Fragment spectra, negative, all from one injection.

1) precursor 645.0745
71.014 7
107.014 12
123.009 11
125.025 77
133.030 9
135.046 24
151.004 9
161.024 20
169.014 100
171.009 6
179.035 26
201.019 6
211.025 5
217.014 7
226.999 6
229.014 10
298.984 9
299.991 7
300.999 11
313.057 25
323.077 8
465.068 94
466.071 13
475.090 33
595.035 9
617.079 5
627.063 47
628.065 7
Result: Ion C28H21O18-, likely [M-H]- of C28H22O18; structure open. CE 27.5.
Fragment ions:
  71.014 = C3H3O2-
  125.025 = C6H5O3-
  133.030 = C8H5O2-
  135.046 = C8H7O2-
  161.024 = C9H5O3-
  169.014 = C7H5O5-
  179.035 = C9H7O4-
  211.025 = C9H7O6-
  313.057 = C13H13O9-
  465.068 = C20H17O13-
  617.079 = C27H21O17- (loss of CO)
  627.063 = C28H19O17- (loss of H2O)

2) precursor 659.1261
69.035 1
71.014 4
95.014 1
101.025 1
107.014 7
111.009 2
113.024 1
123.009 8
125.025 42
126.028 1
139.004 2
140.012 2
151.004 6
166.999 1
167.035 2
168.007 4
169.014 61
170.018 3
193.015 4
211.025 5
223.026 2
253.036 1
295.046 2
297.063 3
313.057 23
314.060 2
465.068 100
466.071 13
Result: Ion C30H27O17-, likely [M-H]- of C30H28O17; structure open. CE 27.5.
Fragment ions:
  71.014 = C3H3O2-
  125.025 = C6H5O3-
  169.014 = C7H5O5-
  211.025 = C9H7O6-
  313.057 = C13H13O9-
  465.068 = C20H17O13-

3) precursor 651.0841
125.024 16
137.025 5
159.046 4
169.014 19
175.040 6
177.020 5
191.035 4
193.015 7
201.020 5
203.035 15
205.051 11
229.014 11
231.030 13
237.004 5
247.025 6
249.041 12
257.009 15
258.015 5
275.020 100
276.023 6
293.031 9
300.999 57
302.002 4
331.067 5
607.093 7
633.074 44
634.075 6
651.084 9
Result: Ion C27H23O19-, likely [M-H]- of C27H24O19; structure open. Likely class: Tannins. CE 27.5.
Fragment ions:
  125.024 = C6H5O3-
  137.025 = C7H5O3-
  159.046 = C10H7O2-
  169.014 = C7H5O5-
  175.040 = C10H7O3-
  177.020 = C9H5O4-
  191.035 = C10H7O4-
  193.015 = C9H5O5-
  203.035 = C11H7O4-
  205.051 = C11H9O4-
  231.030 = C12H7O5-
  247.025 = C12H7O6-
  249.041 = C12H9O6-
  275.020 = C13H7O7-
  293.031 = C13H9O8-
  331.067 = C13H15O10-
  607.093 = C26H23O17- (loss of CO2)
  633.074 = C27H21O18- (loss of H2O)
  651.084 = C27H23O19- (precursor)

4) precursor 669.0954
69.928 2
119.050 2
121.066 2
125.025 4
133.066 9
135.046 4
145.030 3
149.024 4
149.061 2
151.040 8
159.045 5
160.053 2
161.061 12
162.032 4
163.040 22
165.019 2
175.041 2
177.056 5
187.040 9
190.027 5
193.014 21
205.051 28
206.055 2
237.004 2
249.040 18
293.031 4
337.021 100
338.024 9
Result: Ion C27H25O20-, likely [M-H]- of C27H26O20; structure open. CE 27.5.
Candidates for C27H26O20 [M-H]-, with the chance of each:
  0.06 O=C(O)CC(C(=O)OCC1OC(OC(=O)c2cc(O)c(O)c(O)c2)C(O)C(O)C1O)C1c2c(cc(O)c(O)c2O)C(=O)OC1C(=O)O
  0.05 O=C(O)CC(C(=O)OC1C(O)C(CO)OC(OC(=O)c2cc(O)c(O)c(O)c2)C1O)C1c2c(cc(O)c(O)c2O)C(=O)OC1C(=O)O
  0.03 O=C(O)CC(C(=O)OC1C(CO)OC(OC(=O)c2cc(O)c(O)c(O)c2)C(O)C1O)C1c2c(cc(O)c(O)c2O)C(=O)OC1C(=O)O
  0.86 none of these
Fragment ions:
  133.066 = C9H9O-
  135.046 = C8H7O2-
  151.040 = C8H7O3-
  159.045 = C10H7O2-
  161.061 = C10H9O2-
  163.040 = C9H7O3-
  177.056 = C10H9O3-
  187.040 = C11H7O3-
  193.014 = C9H5O5-
  205.051 = C11H9O4-
  249.040 = C12H9O6-
  337.021 = C14H9O10-

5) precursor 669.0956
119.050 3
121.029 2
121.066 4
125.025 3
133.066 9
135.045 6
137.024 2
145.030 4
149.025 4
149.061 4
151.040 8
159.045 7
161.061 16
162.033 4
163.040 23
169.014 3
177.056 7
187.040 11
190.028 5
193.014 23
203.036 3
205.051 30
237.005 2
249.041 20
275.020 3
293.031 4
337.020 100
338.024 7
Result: Ion C27H25O20-, likely [M-H]- of C27H26O20; structure open. CE 27.5.
Candidates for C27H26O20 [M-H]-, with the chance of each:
  0.06 O=C(O)CC(C(=O)OCC1OC(OC(=O)c2cc(O)c(O)c(O)c2)C(O)C(O)C1O)C1c2c(cc(O)c(O)c2O)C(=O)OC1C(=O)O
  0.05 O=C(O)CC(C(=O)OC1C(O)C(CO)OC(OC(=O)c2cc(O)c(O)c(O)c2)C1O)C1c2c(cc(O)c(O)c2O)C(=O)OC1C(=O)O
  0.03 O=C(O)CC(C(=O)OC1C(CO)OC(OC(=O)c2cc(O)c(O)c(O)c2)C(O)C1O)C1c2c(cc(O)c(O)c2O)C(=O)OC1C(=O)O
  0.86 none of these
Fragment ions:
  133.066 = C9H9O-
  135.045 = C8H7O2-
  145.030 = C9H5O2-
  151.040 = C8H7O3-
  159.045 = C10H7O2-
  161.061 = C10H9O2-
  163.040 = C9H7O3-
  177.056 = C10H9O3-
  187.040 = C11H7O3-
  193.014 = C9H5O5-
  205.051 = C11H9O4-
  249.041 = C12H9O6-
  293.031 = C13H9O8-
  337.020 = C14H9O10-

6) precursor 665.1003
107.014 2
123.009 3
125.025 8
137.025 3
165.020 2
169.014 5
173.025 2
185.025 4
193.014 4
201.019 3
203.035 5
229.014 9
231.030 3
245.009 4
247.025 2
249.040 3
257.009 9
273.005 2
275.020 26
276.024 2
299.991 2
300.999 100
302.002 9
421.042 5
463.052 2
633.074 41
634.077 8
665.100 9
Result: Ion C28H25O19-, likely [M-H]- of C28H26O19; structure open. Likely class: Tannins. CE 27.5.
Fragment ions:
  125.025 = C6H5O3-
  169.014 = C7H5O5-
  203.035 = C11H7O4-
  275.020 = C13H7O7-
  421.042 = C18H13O12-
  633.074 = C27H21O18- (loss of CH4O)
  665.100 = C28H25O19- (precursor)

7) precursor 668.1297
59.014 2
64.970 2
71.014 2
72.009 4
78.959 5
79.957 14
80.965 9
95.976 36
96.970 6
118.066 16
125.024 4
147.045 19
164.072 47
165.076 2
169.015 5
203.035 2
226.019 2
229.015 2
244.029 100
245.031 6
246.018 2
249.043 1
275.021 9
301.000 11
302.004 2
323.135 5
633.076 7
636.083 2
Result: Not annotated. CE 27.5.

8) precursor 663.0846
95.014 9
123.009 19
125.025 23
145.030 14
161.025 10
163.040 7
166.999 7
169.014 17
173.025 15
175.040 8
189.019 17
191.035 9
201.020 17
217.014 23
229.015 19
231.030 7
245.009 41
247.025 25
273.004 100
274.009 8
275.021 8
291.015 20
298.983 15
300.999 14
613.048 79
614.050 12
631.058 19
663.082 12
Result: Ion C28H23O19-, likely [M-H]- of C28H24O19; structure open. Likely class: Tannins. CE 27.5.
Fragment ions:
  95.014 = C5H3O2-
  125.025 = C6H5O3-
  145.030 = C9H5O2-
  161.025 = C9H5O3-
  163.040 = C9H7O3-
  169.014 = C7H5O5-
  175.040 = C10H7O3-
  191.035 = C10H7O4-
  231.030 = C12H7O5-
  247.025 = C12H7O6-
  275.021 = C13H7O7-
  291.015 = C13H7O8-
  613.048 = C27H17O17- (loss of CH6O2)
  631.058 = C27H19O18- (loss of CH4O)
  663.082 = C28H23O19- (precursor)

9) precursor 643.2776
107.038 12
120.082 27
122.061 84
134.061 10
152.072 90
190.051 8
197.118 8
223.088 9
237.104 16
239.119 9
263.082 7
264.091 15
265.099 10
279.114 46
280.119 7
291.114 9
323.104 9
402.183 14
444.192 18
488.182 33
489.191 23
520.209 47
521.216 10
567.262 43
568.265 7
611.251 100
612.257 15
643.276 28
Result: Ion C35H39N4O8-, likely [M-H]- of C35H40N4O8; structure open. Likely class: Tetrapyrroles and derivatives. CE 27.5.
Candidates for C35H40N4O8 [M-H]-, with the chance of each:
  0.29 C=CC1=C(C)C(Cc2[nH]c(C3c4[nH]c(Cc5[nH]c(C=O)c(C)c5CCO)c(C)c4C(=O)C3C(=O)OC)c(CCC(=O)O)c2C)NC1=O
  0.71 none of these
Fragment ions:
  107.038 = C6H5NO-•
  120.082 = C8H10N-
  122.061 = C7H8NO-
  134.061 = C8H8NO-
  152.072 = C8H10NO2-
  190.051 = C10H8NO3-
  197.118 = C11H17O3-
  223.088 = C14H11N2O-
  237.104 = C15H13N2O-
  239.119 = C15H15N2O-
  263.082 = C16H11N2O2-
  264.091 = C16H12N2O2-•
  265.099 = C16H13N2O2-
  279.114 = C17H15N2O2-
  291.114 = C18H15N2O2-
  323.104 = C18H15N2O4-
  402.183 = C24H24N3O3-
  444.192 = C26H26N3O4-
  488.182 = C27H26N3O6-
  489.191 = C27H27N3O6-•
  520.209 = C28H30N3O7-
  567.262 = C33H35N4O5- (loss of C2H4O3)
  611.251 = C34H35N4O7- (loss of CH4O)
  643.276 = C35H39N4O8- (precursor)

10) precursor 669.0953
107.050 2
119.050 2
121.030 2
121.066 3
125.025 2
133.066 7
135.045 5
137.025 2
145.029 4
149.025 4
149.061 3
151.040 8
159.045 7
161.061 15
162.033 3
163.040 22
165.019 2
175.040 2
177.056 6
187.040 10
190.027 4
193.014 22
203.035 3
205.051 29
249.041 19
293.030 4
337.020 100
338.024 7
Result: Ion C27H25O20-, likely [M-H]- of C27H26O20; structure open. CE 27.5.
Candidates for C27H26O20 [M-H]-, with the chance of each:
  0.06 O=C(O)CC(C(=O)OCC1OC(OC(=O)c2cc(O)c(O)c(O)c2)C(O)C(O)C1O)C1c2c(cc(O)c(O)c2O)C(=O)OC1C(=O)O
  0.05 O=C(O)CC(C(=O)OC1C(O)C(CO)OC(OC(=O)c2cc(O)c(O)c(O)c2)C1O)C1c2c(cc(O)c(O)c2O)C(=O)OC1C(=O)O
  0.03 O=C(O)CC(C(=O)OC1C(CO)OC(OC(=O)c2cc(O)c(O)c(O)c2)C(O)C1O)C1c2c(cc(O)c(O)c2O)C(=O)OC1C(=O)O
  0.86 none of these
Fragment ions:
  133.066 = C9H9O-
  135.045 = C8H7O2-
  145.029 = C9H5O2-
  149.025 = C8H5O3-
  151.040 = C8H7O3-
  159.045 = C10H7O2-
  161.061 = C10H9O2-
  163.040 = C9H7O3-
  177.056 = C10H9O3-
  187.040 = C11H7O3-
  193.014 = C9H5O5-
  205.051 = C11H9O4-
  249.041 = C12H9O6-
  337.020 = C14H9O10-

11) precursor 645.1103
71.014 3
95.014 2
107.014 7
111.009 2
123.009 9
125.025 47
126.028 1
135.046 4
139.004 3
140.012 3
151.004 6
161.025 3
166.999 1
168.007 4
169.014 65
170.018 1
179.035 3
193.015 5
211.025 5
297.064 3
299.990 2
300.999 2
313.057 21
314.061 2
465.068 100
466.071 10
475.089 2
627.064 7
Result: Ion C29H25O17-, likely [M-H]- of C29H26O17; structure open. CE 27.5.
Candidates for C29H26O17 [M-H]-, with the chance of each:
  0.08 O=C(C=Cc1ccc(O)c(O)c1)OC1OC(COC(=O)c2cc(O)c(O)c(O)c2)C(OC(=O)c2cc(O)c(O)c(O)c2)C(O)C1O
  0.04 O=C(C=Cc1ccc(O)c(O)c1)OC1OC(COC(=O)c2cc(O)c(O)c(O)c2)C(O)C(O)C1OC(=O)c1cc(O)c(O)c(O)c1 (in silico)
  0.88 none of these
Fragment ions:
  125.025 = C6H5O3-
  169.014 = C7H5O5-
  193.015 = C9H5O5-
  211.025 = C9H7O6-
  313.057 = C13H13O9-
  465.068 = C20H17O13-

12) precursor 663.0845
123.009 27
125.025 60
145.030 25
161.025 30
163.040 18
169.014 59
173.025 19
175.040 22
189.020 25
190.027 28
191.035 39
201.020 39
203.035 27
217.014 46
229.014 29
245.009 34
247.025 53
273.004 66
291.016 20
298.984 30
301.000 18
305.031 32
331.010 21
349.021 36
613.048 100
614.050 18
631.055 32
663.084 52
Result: The ion is C28H23O19-. Likely class: Tannins. CE 27.5.
Fragment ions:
  125.025 = C6H5O3-
  145.030 = C9H5O2-
  161.025 = C9H5O3-
  163.040 = C9H7O3-
  169.014 = C7H5O5-
  175.040 = C10H7O3-
  190.027 = C10H6O4-•
  191.035 = C10H7O4-
  203.035 = C11H7O4-
  247.025 = C12H7O6-
  291.016 = C13H7O8-
  305.031 = C14H9O8-
  349.021 = C15H9O10-
  613.048 = C27H17O17- (loss of CH6O2)
  663.084 = C28H23O19- (precursor)

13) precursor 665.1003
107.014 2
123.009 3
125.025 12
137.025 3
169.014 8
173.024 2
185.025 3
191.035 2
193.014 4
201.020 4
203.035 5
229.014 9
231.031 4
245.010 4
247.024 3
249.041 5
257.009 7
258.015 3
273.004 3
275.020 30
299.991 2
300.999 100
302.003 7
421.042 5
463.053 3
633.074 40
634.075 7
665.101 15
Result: Ion C28H25O19-, likely [M-H]- of C28H26O19; structure open. Likely class: Tannins. CE 27.5.
Fragment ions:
  125.025 = C6H5O3-
  169.014 = C7H5O5-
  193.014 = C9H5O5-
  203.035 = C11H7O4-
  231.031 = C12H7O5-
  249.041 = C12H9O6-
  275.020 = C13H7O7-
  421.042 = C18H13O12-
  633.074 = C27H21O18- (loss of CH4O)
  665.101 = C28H25O19- (precursor)

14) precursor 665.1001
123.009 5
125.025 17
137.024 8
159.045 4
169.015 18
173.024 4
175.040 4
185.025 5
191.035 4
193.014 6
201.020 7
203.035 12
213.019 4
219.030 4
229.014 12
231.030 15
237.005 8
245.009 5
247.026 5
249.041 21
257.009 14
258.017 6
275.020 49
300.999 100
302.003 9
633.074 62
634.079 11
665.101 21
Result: Ion C28H25O19-, likely [M-H]- of C28H26O19; structure open. Likely class: Tannins. CE 27.5.
Fragment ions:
  125.025 = C6H5O3-
  137.024 = C7H5O3-
  169.015 = C7H5O5-
  191.035 = C10H7O4-
  193.014 = C9H5O5-
  203.035 = C11H7O4-
  231.030 = C12H7O5-
  247.026 = C12H7O6-
  249.041 = C12H9O6-
  275.020 = C13H7O7-
  633.074 = C27H21O18- (loss of CH4O)
  665.101 = C28H25O19- (precursor)

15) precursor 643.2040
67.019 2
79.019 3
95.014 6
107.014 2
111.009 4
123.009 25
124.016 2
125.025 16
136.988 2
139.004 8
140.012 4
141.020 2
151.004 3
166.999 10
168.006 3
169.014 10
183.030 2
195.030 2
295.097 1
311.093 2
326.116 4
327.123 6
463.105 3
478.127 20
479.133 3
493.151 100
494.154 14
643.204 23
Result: Ion C32H35O14-, likely [M-H]- of C32H36O14; structure open. CE 27.5.
Fragment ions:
  95.014 = C5H3O2-
  125.025 = C6H5O3-
  169.014 = C7H5O5-
  327.123 = C19H19O5-
  478.127 = C26H22O9-•
  493.151 = C27H25O9-
  643.204 = C32H35O14- (precursor)

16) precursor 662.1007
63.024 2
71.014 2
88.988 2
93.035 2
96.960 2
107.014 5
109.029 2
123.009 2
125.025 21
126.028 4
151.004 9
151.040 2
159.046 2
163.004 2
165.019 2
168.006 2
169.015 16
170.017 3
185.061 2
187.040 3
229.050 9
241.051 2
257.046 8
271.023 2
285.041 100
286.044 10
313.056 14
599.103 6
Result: No confident match or formula. CE 27.5.

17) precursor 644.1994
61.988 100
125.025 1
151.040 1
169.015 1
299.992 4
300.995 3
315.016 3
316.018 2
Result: No confident match or formula. CE 27.5.

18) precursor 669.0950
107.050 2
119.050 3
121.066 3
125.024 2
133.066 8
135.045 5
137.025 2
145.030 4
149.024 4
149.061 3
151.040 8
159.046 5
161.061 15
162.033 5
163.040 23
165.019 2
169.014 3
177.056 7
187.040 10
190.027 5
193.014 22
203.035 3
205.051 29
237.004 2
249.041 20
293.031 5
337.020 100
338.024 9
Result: Ion C27H25O20-, likely [M-H]- of C27H26O20; structure open. CE 27.5.
Candidates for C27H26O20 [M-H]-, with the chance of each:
  0.06 O=C(O)CC(C(=O)OCC1OC(OC(=O)c2cc(O)c(O)c(O)c2)C(O)C(O)C1O)C1c2c(cc(O)c(O)c2O)C(=O)OC1C(=O)O
  0.05 O=C(O)CC(C(=O)OC1C(O)C(CO)OC(OC(=O)c2cc(O)c(O)c(O)c2)C1O)C1c2c(cc(O)c(O)c2O)C(=O)OC1C(=O)O
  0.03 O=C(O)CC(C(=O)OC1C(CO)OC(OC(=O)c2cc(O)c(O)c(O)c2)C(O)C1O)C1c2c(cc(O)c(O)c2O)C(=O)OC1C(=O)O
  0.86 none of these
Fragment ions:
  133.066 = C9H9O-
  135.045 = C8H7O2-
  151.040 = C8H7O3-
  159.046 = C10H7O2-
  161.061 = C10H9O2-
  163.040 = C9H7O3-
  177.056 = C10H9O3-
  187.040 = C11H7O3-
  193.014 = C9H5O5-
  205.051 = C11H9O4-
  249.041 = C12H9O6-
  293.031 = C13H9O8-
  337.020 = C14H9O10-

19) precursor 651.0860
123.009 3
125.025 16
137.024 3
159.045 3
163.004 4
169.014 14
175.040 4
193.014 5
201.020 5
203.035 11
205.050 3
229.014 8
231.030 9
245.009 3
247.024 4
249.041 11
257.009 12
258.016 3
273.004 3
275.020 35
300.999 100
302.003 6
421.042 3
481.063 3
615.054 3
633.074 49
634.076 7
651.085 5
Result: The ion is C27H23O19-. Likely class: Tannins. CE 27.5.
Fragment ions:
  125.025 = C6H5O3-
  169.014 = C7H5O5-
  193.014 = C9H5O5-
  203.035 = C11H7O4-
  231.030 = C12H7O5-
  247.024 = C12H7O6-
  249.041 = C12H9O6-
  275.020 = C13H7O7-
  633.074 = C27H21O18- (loss of H2O)
  651.085 = C27H23O19- (precursor)

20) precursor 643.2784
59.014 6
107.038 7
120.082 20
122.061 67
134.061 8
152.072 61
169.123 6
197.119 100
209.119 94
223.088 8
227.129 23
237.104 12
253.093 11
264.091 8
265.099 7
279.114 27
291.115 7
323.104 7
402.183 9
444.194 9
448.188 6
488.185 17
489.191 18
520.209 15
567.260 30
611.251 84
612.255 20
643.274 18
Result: Ion C35H39N4O8-, likely [M-H]- of C35H40N4O8; structure open. Likely class: Tetrapyrroles and derivatives. CE 27.5.
Candidates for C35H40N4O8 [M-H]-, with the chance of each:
  0.29 C=CC1=C(C)C(Cc2[nH]c(C3c4[nH]c(Cc5[nH]c(C=O)c(C)c5CCO)c(C)c4C(=O)C3C(=O)OC)c(CCC(=O)O)c2C)NC1=O
  0.71 none of these
Fragment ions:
  59.014 = C2H3O2-
  120.082 = C8H10N-
  122.061 = C7H8NO-
  134.061 = C8H8NO-
  152.072 = C8H10NO2-
  169.123 = C10H17O2-
  197.119 = C11H17O3-
  209.119 = C12H17O3-
  223.088 = C14H11N2O-
  227.129 = C12H19O4-
  237.104 = C15H13N2O-
  253.093 = C9H17O8-
  265.099 = C16H13N2O2-
  279.114 = C17H15N2O2-
  291.115 = C18H15N2O2-
  323.104 = C18H15N2O4-
  402.183 = C24H24N3O3-
  444.194 = C26H26N3O4-
  448.188 = C25H26N3O5-
  488.185 = C29H28O7-•
  489.191 = C27H27N3O6-•
  520.209 = C28H30N3O7-
  611.251 = C34H35N4O7- (loss of CH4O)
  643.274 = C35H39N4O8- (precursor)

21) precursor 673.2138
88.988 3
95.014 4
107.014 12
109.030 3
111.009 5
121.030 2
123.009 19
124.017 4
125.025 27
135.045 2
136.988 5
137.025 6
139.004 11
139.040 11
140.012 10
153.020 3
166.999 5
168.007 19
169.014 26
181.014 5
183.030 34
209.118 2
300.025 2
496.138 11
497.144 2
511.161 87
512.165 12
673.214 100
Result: Ion C33H37O15-, likely [M-H]- of C33H38O15; structure open. CE 27.5.
Candidates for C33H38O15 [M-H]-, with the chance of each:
  0.31 COc1cc(C2OCC(Cc3ccc(OC4OC(CO)C(O)C(O)C4O)c(OC)c3)C2COC(=O)c2cc(O)c(O)c(O)c2)ccc1O
  0.69 none of these
Fragment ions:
  95.014 = C5H3O2-
  111.009 = C5H3O3-
  125.025 = C6H5O3-
  137.025 = C7H5O3-
  139.040 = C7H7O3-
  140.012 = C6H4O4-•
  168.007 = C7H4O5-•
  169.014 = C7H5O5-
  181.014 = C8H5O5-
  183.030 = C8H7O5-
  496.138 = C26H24O10-•
  511.161 = C27H27O10-
  673.214 = C33H37O15- (precursor)

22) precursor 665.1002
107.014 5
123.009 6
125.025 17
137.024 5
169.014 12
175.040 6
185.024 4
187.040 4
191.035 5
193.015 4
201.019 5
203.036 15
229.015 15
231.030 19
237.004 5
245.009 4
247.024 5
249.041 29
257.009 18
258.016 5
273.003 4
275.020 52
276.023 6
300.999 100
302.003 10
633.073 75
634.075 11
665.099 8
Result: Ion C28H25O19-, likely [M-H]- of C28H26O19; structure open. Likely class: Tannins. CE 27.5.
Fragment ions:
  125.025 = C6H5O3-
  137.024 = C7H5O3-
  169.014 = C7H5O5-
  175.040 = C10H7O3-
  187.040 = C11H7O3-
  191.035 = C10H7O4-
  193.015 = C9H5O5-
  203.036 = C11H7O4-
  231.030 = C12H7O5-
  247.024 = C12H7O6-
  249.041 = C12H9O6-
  275.020 = C13H7O7-
  633.073 = C27H21O18- (loss of CH4O)
  665.099 = C28H25O19- (precursor)

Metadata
Study organism: Persicaria chinensis
MS platform: Q Exactive
Dataset: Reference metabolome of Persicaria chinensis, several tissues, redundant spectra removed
